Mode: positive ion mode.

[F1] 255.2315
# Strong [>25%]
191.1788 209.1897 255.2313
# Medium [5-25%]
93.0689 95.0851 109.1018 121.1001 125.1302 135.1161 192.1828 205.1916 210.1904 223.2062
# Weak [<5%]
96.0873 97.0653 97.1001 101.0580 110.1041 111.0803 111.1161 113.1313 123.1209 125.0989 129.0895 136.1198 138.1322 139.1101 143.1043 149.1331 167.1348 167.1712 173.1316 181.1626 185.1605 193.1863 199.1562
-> Ion formula C16H31O2+; adduct and structure open. Class: Fatty Acyls. Retention 7.6 min.
Peak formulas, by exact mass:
255.2313 C16H31O2+ precursor
223.2062 C15H27O+
209.1897 C14H25O+
191.1788 C14H23+
135.1161 C10H15+
121.1001 C9H13+
111.1161 C8H15+
109.1018 C8H13+
97.1001 C7H13+
97.0653 C6H9O+
95.0851 C7H11+
93.0689 C7H9+

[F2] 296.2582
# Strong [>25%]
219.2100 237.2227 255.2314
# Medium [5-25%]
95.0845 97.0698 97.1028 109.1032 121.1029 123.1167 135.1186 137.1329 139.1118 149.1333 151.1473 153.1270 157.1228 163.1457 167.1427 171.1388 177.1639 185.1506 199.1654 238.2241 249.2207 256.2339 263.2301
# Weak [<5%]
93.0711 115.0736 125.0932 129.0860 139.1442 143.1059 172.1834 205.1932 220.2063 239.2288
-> Ion formula C18H34NO2+; adduct and structure open. This ion alone may not settle the call. Retention 7.0 min.
Peak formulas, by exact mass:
255.2314 C16H31O2+
249.2207 C17H29O+
237.2227 C16H29O+
220.2063 C15H26N+
219.2100 C16H27+
205.1932 C15H25+
177.1639 C13H21+
171.1388 C10H19O2+
167.1427 C11H19O+
157.1228 C9H17O2+
153.1270 C10H17O+
151.1473 C11H19+
149.1333 C11H17+
143.1059 C8H15O2+
139.1118 C9H15O+
137.1329 C10H17+
123.1167 C9H15+
95.0845 C7H11+

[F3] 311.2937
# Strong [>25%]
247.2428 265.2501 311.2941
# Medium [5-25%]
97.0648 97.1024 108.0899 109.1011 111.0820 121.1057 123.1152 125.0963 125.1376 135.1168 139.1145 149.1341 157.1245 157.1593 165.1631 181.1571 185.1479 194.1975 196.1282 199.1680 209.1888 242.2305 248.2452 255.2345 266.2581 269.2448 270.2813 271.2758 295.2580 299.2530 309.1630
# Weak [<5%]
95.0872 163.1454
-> Likely formula C20H38O2 ([M+H]+, ion C20H39O2+). Class: Fatty Acyls. Retention 7.5 min.
Peak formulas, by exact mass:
311.2941 C20H39O2+ precursor
269.2448 C17H33O2+
265.2501 C18H33O+
247.2428 C18H31+
209.1888 C14H25O+
199.1680 C12H23O2+
181.1571 C12H21O+
165.1631 C12H21+
157.1593 C10H21O+
135.1168 C10H15+
125.0963 C8H13O+
109.1011 C8H13+
97.0648 C6H9O+

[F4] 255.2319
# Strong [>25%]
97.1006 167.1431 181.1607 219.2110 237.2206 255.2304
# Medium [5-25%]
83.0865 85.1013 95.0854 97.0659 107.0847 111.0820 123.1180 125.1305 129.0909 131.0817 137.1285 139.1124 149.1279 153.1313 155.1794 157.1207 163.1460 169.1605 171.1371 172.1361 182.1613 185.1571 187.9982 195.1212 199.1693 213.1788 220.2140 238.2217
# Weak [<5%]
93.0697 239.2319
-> Ion formula C16H31O2+; adduct and structure open. Class: Lactones. Co-elutes with F2, which gives this ion as a fragment: possibly formed in the source. Retention 6.9 min.
Peak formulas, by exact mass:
255.2304 C16H31O2+ precursor
237.2206 C16H29O+
219.2110 C16H27+
199.1693 C12H23O2+
171.1371 C10H19O2+
167.1431 C11H19O+
157.1207 C9H17O2+
155.1794 C11H23+
139.1124 C9H15O+
129.0909 C7H13O2+
107.0847 C8H11+
97.1006 C7H13+
97.0659 C6H9O+
95.0854 C7H11+
93.0697 C7H9+
85.1013 C6H13+
83.0865 C6H11+

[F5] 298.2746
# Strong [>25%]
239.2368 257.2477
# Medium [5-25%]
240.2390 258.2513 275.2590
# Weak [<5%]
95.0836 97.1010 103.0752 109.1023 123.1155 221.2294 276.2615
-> Ion formula C18H36NO2+; adduct and structure open. Retention 7.4 min.
Peak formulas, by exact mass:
257.2477 C16H33O2+
239.2368 C16H31O+
109.1023 C8H13+

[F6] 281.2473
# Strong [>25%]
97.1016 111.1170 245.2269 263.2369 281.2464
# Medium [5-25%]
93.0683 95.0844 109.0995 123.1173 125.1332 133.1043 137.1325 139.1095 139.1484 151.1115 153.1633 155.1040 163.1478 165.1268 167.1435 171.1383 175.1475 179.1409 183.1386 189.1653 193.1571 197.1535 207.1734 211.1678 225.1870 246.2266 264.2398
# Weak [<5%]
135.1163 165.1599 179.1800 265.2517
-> Ion formula C18H33O2+; adduct and structure open. Retention 7.2 min.
Peak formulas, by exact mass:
281.2464 C18H33O2+ precursor
263.2369 C18H31O+
245.2269 C18H29+
211.1678 C13H23O2+
207.1734 C14H23O+
197.1535 C12H21O2+
193.1571 C13H21O+
183.1386 C11H19O2+
179.1800 C13H23+
171.1383 C10H19O2+
167.1435 C11H19O+
165.1268 C11H17O+
163.1478 C12H19+
153.1633 C11H21+
151.1115 C10H15O+
139.1484 C10H19+
137.1325 C10H17+
135.1163 C10H15+
125.1332 C9H17+
123.1173 C9H15+
111.1170 C8H15+
97.1016 C7H13+
95.0844 C7H11+

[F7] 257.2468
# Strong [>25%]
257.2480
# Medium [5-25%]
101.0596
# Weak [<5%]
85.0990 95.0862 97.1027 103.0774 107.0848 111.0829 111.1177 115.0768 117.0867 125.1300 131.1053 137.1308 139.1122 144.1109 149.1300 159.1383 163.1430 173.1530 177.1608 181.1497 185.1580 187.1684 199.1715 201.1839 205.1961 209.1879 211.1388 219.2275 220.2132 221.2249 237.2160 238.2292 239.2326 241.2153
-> Ion formula C16H33O2+; adduct and structure open. Retention 7.4 min.
Chance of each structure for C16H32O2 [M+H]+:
Methyl pentadecanoate, CCCCCCCCCCCCCCC(=O)OC (0.24)
Tetradecyl acetate, CCCCCCCCCCCCCCOC(C)=O (0.04)
none of these (0.72)
Peak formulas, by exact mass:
257.2480 C16H33O2+ precursor
241.2153 C15H29O2+
221.2249 C16H29+
209.1879 C14H25O+
205.1961 C15H25+
201.1839 C12H25O2+
187.1684 C11H23O2+
173.1530 C10H21O2+
159.1383 C9H19O2+
139.1122 C9H15O+
131.1053 C7H15O2+
111.1177 C8H15+
107.0848 C8H11+
101.0596 C5H9O2+
95.0862 C7H11+

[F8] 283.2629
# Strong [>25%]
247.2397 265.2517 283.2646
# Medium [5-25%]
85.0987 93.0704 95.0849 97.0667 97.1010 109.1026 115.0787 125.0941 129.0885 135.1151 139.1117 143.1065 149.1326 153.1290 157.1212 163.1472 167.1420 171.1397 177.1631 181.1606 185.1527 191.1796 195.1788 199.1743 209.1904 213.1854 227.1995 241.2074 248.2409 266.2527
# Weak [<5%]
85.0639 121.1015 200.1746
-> Ion formula C18H35O2+; adduct and structure open. Retention 7.5 min.
Peak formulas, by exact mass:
283.2646 C18H35O2+ precursor
265.2517 C18H33O+
247.2397 C18H31+
227.1995 C14H27O2+
213.1854 C13H25O2+
209.1904 C14H25O+
185.1527 C11H21O2+
167.1420 C11H19O+
157.1212 C9H17O2+
149.1326 C11H17+
143.1065 C8H15O2+
139.1117 C9H15O+
121.1015 C9H13+
97.1010 C7H13+
95.0849 C7H11+
93.0704 C7H9+
85.0639 C5H9O+

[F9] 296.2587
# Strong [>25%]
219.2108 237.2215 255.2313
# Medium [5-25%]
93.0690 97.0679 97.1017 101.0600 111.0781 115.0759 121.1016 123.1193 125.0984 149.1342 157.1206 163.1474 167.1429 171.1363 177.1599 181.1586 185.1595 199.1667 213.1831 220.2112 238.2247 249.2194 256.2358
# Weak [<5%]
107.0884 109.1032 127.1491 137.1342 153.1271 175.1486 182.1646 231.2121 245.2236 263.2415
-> Ion formula C18H34NO2+; adduct and structure open. This ion alone may not settle the call. Retention 7.0 min.
Peak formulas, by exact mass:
255.2313 C16H31O2+
249.2194 C17H29O+
237.2215 C16H29O+
231.2121 C17H27+
219.2108 C16H27+
213.1831 C13H25O2+
181.1586 C12H21O+
171.1363 C10H19O2+
167.1429 C11H19O+
163.1474 C12H19+
127.1491 C9H19+
121.1016 C9H13+
115.0759 C6H11O2+
101.0600 C5H9O2+
97.1017 C7H13+
93.0690 C7H9+

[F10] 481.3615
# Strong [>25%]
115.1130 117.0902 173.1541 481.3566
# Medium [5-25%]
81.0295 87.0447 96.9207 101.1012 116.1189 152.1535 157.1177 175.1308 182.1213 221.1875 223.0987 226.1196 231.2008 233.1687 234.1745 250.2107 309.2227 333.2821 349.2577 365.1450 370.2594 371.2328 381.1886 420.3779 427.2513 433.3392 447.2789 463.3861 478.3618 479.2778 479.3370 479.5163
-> Unknown. Retention 7.8 min.

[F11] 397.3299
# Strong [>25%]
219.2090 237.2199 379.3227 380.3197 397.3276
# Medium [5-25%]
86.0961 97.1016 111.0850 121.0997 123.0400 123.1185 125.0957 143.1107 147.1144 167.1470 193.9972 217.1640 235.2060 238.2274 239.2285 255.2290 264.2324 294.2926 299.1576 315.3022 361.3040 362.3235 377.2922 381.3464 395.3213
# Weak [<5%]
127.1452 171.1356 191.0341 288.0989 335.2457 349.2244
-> Ion formula C24H45O4+; adduct and structure open. Retention 7.9 min.
Peak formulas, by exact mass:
397.3276 C24H45O4+ precursor
379.3227 C24H43O3+
315.3022 C23H39+
237.2199 C16H29O+
235.2060 C16H27O+
219.2090 C16H27+
125.0957 C8H13O+
121.0997 C9H13+
97.1016 C7H13+

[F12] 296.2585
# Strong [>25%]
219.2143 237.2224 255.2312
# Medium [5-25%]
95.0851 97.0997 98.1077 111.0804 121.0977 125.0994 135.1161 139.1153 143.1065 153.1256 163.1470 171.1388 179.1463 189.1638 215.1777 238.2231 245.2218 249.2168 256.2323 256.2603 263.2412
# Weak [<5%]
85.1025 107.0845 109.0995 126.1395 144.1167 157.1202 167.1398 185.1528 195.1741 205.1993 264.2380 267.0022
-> Ion formula C18H34NO2+; adduct and structure open. This ion alone may not settle the call. Retention 6.9 min.
Peak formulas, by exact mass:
255.2312 C16H31O2+
237.2224 C16H29O+
215.1777 C16H23+
195.1741 C13H23O+
185.1528 C11H21O2+
171.1388 C10H19O2+
163.1470 C12H19+
143.1065 C8H15O2+
135.1161 C10H15+
111.0804 C7H11O+
107.0845 C8H11+
97.0997 C7H13+
95.0851 C7H11+

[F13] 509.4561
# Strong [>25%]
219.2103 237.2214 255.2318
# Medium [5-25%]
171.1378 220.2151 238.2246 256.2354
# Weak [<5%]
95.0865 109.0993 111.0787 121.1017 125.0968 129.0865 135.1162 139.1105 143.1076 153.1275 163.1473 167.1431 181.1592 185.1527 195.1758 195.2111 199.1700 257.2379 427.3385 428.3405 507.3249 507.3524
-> Ion formula C32H61O4+; adduct and structure open. Retention 7.0 min.
Peak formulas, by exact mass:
255.2318 C16H31O2+
237.2214 C16H29O+
219.2103 C16H27+
199.1700 C12H23O2+
171.1378 C10H19O2+
167.1431 C11H19O+
163.1473 C12H19+
135.1162 C10H15+

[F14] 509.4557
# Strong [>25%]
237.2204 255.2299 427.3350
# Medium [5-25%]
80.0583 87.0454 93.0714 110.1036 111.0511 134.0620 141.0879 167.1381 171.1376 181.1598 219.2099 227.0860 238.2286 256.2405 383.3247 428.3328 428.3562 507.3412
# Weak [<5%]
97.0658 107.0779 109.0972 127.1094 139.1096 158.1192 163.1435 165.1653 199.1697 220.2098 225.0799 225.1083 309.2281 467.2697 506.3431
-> Ion formula C32H61O4+; adduct and structure open. Retention 7.0 min.
Peak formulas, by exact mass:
255.2299 C16H31O2+
237.2204 C16H29O+
219.2099 C16H27+
199.1697 C12H23O2+
181.1598 C12H21O+
171.1376 C10H19O2+
97.0658 C6H9O+

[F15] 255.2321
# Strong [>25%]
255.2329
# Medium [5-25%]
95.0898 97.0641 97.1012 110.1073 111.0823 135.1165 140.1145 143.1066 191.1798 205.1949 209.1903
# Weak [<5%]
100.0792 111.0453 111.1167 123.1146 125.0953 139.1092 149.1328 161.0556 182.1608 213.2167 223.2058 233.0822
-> Ion formula C16H31O2+; adduct and structure open. Retention 7.6 min.
Peak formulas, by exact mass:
255.2329 C16H31O2+ precursor
223.2058 C15H27O+
209.1903 C14H25O+
205.1949 C15H25+
191.1798 C14H23+
143.1066 C8H15O2+
135.1165 C10H15+
125.0953 C8H13O+
111.1167 C8H15+
97.1012 C7H13+
97.0641 C6H9O+

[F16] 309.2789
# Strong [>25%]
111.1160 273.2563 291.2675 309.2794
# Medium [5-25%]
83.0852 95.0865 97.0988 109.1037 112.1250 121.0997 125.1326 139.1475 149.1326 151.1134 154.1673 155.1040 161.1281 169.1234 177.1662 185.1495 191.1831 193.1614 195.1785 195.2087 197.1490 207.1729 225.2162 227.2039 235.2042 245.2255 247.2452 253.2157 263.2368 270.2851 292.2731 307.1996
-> Ion formula C20H37O2+; adduct and structure open. Retention 7.7 min.
Peak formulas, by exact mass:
309.2794 C20H37O2+ precursor
291.2675 C20H35O+
273.2563 C20H33+
263.2368 C18H31O+
253.2157 C16H29O2+
245.2255 C18H29+
235.2042 C16H27O+
207.1729 C14H23O+
169.1234 C10H17O2+
149.1326 C11H17+
139.1475 C10H19+
125.1326 C9H17+
121.0997 C9H13+
111.1160 C8H15+
95.0865 C7H11+
83.0852 C6H11+

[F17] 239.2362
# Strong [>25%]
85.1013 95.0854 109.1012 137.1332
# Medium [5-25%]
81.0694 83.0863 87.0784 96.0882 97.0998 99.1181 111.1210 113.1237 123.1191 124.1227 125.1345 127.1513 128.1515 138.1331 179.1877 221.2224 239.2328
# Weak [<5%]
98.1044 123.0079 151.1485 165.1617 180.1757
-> Ion formula C16H31O+; adduct and structure open. Class: Fatty Acyls. Retention 7.5 min.
Peak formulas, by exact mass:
137.1332 C10H17+
109.1012 C8H13+
97.0998 C7H13+
95.0854 C7H11+
85.1013 C6H13+
83.0863 C6H11+
81.0694 C6H9+

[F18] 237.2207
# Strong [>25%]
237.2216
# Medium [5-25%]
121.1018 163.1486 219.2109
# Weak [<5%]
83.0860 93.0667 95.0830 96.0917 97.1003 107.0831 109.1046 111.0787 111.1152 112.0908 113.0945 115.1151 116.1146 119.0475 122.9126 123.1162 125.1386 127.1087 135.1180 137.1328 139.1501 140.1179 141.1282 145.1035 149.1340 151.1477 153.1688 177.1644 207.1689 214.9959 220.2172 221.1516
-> Ion formula C16H29O+; adduct and structure open. Possibly formed in the source. Retention 7.0 min.
Peak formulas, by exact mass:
237.2216 C16H29O+ precursor
219.2109 C16H27+
177.1644 C13H21+
163.1486 C12H19+
151.1477 C11H19+
137.1328 C10H17+
123.1162 C9H15+
121.1018 C9H13+
97.1003 C7H13+
83.0860 C6H11+

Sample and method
Species: Homo sapiens
Acquired on: maXis
Preparation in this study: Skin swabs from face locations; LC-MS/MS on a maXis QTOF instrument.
Treatment: Colgate facial cleanser
Time: day 14, 84 hours after use
Material: facial skin swab
Project: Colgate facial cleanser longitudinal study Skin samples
